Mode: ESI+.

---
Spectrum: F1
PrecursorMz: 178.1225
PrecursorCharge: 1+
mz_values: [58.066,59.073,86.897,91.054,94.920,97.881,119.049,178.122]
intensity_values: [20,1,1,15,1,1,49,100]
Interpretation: The ion is C11H16NO+. Likely class: Benzene and substituted derivatives. Observed at 0.3 min.
Ranked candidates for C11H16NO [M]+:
(3-formylphenyl)methyl-trimethylazanium, C[N+](C)(C)Cc1cccc(C=O)c1 (0.24)
(2-formylphenyl)methyl-trimethylazanium, C[N+](C)(C)Cc1ccccc1C=O (0.24)
trimethyl(phenacyl)azanium, C[N+](C)(C)CC(=O)c1ccccc1 (0.16)
(4-formylphenyl)methyl-trimethylazanium, C[N+](C)(C)Cc1ccc(C=O)cc1 (0.04)
something else (0.32)

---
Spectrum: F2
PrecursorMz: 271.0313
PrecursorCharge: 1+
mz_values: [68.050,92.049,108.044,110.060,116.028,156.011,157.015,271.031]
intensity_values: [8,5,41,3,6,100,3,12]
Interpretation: Assigned ions: 156.011 C6H6NO2S+, 108.044 C6H6NO+. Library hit: sulfamethizole; C9H10N4O2S2; [M+H]+; Cc1nnc(NS(=O)(=O)c2ccc(N)cc2)s1. Class: Benzenoids / Benzene and substituted derivatives. Observed at 2.5 min.

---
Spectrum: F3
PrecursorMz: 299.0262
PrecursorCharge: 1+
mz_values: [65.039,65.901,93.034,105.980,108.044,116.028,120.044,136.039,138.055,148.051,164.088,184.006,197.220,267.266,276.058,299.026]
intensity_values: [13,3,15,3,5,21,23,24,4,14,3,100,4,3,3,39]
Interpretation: Likely formula C10H10N4O3S2 ([M+H]+, ion C10H11N4O3S2+). Likely class: Benzene and substituted derivatives. Observed at 2.8 min.
Ranked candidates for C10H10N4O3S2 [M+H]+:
Cc1nnc(NS(=O)(=O)c2ccc(NC=O)cc2)s1 (in silico) (0.22)
something else (0.78)

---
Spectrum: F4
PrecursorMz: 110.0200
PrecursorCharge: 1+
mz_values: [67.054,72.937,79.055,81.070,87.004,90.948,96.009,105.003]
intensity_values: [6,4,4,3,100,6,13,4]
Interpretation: No annotation. Observed at 3.0 min.

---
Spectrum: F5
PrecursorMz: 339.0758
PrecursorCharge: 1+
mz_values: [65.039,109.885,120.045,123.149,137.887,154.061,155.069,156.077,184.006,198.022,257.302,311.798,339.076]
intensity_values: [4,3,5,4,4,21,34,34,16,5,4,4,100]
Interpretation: Likely formula C13H14N4O5S ([M+H]+, ion C13H15N4O5S+). Likely class: Benzene and substituted derivatives. Observed at 3.6 min.
Ranked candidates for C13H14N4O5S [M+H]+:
COc1cc(NS(=O)(=O)c2ccc(NC=O)cc2)nc(OC)n1 (0.48)
COc1cc(OC)nc(NS(=O)(=O)c2ccc(NC=O)cc2)n1 (in silico) (0.07)
something else (0.45)

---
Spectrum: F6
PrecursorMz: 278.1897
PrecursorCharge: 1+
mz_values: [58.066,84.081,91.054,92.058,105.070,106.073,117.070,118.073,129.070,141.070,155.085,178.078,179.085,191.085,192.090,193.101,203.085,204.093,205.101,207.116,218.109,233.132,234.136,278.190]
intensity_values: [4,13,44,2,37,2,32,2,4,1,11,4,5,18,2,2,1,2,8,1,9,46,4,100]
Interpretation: Losses: C2H7N (dimethylamine or ethylamine) to 233.132. Diagnostic: 91.054 benzyl/tropylium. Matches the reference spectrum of Amitriptyline. Formula C20H23N, ion [M+H]+, structure CN(C)CCC=C1c2ccccc2CCc2ccccc21. (Benzenoids / Dibenzocycloheptenes). Observed at 4.3 min.

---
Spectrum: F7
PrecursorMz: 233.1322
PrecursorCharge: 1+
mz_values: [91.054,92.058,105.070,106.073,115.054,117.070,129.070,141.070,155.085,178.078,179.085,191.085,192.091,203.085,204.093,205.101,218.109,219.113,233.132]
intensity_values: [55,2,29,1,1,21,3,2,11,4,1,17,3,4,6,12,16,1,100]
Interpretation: The ion is C18H17+. May be an in-source fragment of F6. Observed at 4.3 min.

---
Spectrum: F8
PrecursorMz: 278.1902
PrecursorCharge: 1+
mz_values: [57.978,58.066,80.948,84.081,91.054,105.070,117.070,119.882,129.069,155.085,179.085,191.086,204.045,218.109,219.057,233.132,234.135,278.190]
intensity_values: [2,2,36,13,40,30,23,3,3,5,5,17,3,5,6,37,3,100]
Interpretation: The ion is C20H24N+. Likely class: Dibenzocycloheptenes. Observed at 4.8 min.

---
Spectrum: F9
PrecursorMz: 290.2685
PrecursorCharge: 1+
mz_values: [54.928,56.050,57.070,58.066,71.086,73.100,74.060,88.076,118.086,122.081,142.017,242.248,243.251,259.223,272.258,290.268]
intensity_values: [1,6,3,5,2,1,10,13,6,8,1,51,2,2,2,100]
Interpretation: Likely formula C16H35NO3 ([M+H]+, ion C16H36NO3+). Likely class: Organonitrogen compounds. Observed at 5.0 min.
Ranked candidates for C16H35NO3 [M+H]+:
N,N-bis(2-hydroxyethyl)dodecan-1-amine oxide, CCCCCCCCCCCC[N+]([O-])(CCO)CCO (0.49)
something else (0.51)

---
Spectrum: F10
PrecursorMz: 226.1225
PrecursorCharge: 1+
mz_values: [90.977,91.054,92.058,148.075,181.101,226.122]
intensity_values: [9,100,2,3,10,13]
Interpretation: Main product ions: 181.101 C14H13+, 91.054 C7H7+. The ion is C15H16NO+. Observed at 5.0 min.

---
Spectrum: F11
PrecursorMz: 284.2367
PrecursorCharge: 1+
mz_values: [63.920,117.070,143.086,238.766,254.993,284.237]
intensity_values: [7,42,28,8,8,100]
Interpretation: Main product ions: 143.086 C11H11+, 117.070 C9H9+. The ion is C20H30N+. Observed at 5.0 min.

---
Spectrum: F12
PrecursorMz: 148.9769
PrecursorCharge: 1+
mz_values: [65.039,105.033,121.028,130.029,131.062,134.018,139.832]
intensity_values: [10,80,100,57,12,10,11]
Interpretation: No annotation. Observed at 5.1 min.

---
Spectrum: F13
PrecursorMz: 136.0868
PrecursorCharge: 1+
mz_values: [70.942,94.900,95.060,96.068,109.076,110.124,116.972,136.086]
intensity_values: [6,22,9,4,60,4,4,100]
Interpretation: The ion is C7H10N3+. Observed at 8.5 min.

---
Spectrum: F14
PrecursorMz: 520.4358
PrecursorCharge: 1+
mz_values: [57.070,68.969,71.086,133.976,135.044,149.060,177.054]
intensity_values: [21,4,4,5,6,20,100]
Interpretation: Likely formula C32H54O4 ([M+NH4]+, ion C32H58NO4+). Observed at 10.1 min.

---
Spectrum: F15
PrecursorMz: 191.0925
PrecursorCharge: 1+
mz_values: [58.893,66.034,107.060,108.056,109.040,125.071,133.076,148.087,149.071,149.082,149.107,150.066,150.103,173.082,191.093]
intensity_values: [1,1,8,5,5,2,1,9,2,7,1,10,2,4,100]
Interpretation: Assigned ions: 150.066 C7H8N3O+, 149.082 C7H9N4+, 148.087 C8H10N3+, 109.040 C5H5N2O+, 108.056 C5H6N3+, 107.060 C6H7N2+. The ion is C9H11N4O+. Observed at 11.7 min.

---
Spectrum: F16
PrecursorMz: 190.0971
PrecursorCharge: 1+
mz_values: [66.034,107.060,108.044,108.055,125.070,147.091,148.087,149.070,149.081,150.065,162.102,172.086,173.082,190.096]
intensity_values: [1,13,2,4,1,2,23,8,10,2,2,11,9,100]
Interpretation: The ion is C10H12N3O+. Observed at 11.8 min.

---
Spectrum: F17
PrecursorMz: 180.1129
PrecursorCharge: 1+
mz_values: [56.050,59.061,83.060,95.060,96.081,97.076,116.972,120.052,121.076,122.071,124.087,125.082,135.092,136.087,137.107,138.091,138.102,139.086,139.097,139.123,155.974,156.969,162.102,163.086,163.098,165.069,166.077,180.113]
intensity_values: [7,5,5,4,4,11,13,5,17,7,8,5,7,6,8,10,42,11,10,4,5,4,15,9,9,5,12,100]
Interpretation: Assigned ions: 162.102 C9H12N3+, 138.102 C7H12N3+, 121.076 C7H9N2+, 97.076 C5H9N2+. The ion is C9H14N3O+. Observed at 11.8 min.

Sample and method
MS platform: Q Exactive
Study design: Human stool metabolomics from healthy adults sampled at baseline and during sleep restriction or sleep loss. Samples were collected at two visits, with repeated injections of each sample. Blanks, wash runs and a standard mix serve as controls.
Material: six sulfonamide standard mix
Extract: methanol-water (1:1)
Run type: standard
Method: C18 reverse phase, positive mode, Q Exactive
Project: ONR Primary - Stool
